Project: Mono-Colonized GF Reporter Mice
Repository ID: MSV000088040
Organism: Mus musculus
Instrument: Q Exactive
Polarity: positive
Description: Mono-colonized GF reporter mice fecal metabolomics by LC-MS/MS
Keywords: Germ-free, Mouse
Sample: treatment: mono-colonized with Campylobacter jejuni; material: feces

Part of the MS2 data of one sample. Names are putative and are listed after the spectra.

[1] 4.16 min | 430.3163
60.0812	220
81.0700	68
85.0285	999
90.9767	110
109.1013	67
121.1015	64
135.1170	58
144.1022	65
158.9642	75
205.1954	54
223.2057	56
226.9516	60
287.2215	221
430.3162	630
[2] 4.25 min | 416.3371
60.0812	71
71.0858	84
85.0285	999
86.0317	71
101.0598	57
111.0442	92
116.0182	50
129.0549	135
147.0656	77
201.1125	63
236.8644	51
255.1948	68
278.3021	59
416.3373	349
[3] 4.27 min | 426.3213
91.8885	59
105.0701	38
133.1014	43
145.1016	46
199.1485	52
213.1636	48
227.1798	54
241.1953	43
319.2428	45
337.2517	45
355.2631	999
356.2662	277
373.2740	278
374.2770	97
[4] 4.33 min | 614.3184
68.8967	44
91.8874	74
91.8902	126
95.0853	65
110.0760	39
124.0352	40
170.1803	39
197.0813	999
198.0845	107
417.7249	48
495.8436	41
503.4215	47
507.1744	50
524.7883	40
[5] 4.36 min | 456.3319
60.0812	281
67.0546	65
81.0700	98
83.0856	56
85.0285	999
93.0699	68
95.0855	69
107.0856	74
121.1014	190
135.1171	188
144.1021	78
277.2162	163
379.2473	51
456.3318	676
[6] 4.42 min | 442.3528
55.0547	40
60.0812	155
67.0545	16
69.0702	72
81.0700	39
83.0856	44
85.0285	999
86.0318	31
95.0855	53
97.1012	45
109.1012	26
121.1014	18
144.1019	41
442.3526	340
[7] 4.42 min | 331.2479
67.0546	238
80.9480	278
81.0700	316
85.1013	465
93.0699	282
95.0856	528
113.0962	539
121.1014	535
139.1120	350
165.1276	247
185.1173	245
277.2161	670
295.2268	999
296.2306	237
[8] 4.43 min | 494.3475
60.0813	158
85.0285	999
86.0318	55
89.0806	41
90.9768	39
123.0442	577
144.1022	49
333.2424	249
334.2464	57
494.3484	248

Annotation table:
1 (430.3163): Peaks explained: 287.2215 C16H31O4+, 85.0285 C4H5O2+. Lipid: CAR 16:1;O2 (C23H43NO6, [M+H]+).
2 (416.3371): Main product ions: 129.0549 C6H9O3+, 111.0442 C6H7O2+, 85.0285 C4H5O2+, 71.0858 C5H11+. Lipid: CAR 16:0;O (C23H45NO5, [M+H]+).
3 (426.3213): Formula C24H40O5, ion [M+NH4]+. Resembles cholic acid (CC(CCC(=O)O)C1CCC2C3C(O)CC4CC(O)CCC4(C)C3CC(O)C12C) but not peak for peak; possibly an isomer.
4 (614.3184): Not annotated.
5 (456.3319): Fragments: 277.2162 C18H29O2+, 135.1171 C10H15+, 121.1014 C9H13+, 85.0285 C4H5O2+, 81.0700 C6H9+, 60.0812 C3H10N+. [M+H]+ of CAR 18:2;O2, C25H45NO6 (rule-based lipid annotation).
6 (442.3528): Level 3: CAR 18:1;O | C25H47NO5 | [M+H]+.
7 (331.2479): Main product ions: 295.2268 C18H31O3+, 277.2161 C18H29O2+. Level 3: related to FA 18:1;O2, with +O (+15.9949 Da). Likely C18H34O5, observed as [M+H]+. The scaffold is a hypothesis.
8 (494.3475): CAR 21:4;O2, C28H47NO6, [M+H]+; acylcarnitine by its class-specific fragments. Only the carbons, unsaturation and extra oxygens of the chain are known.
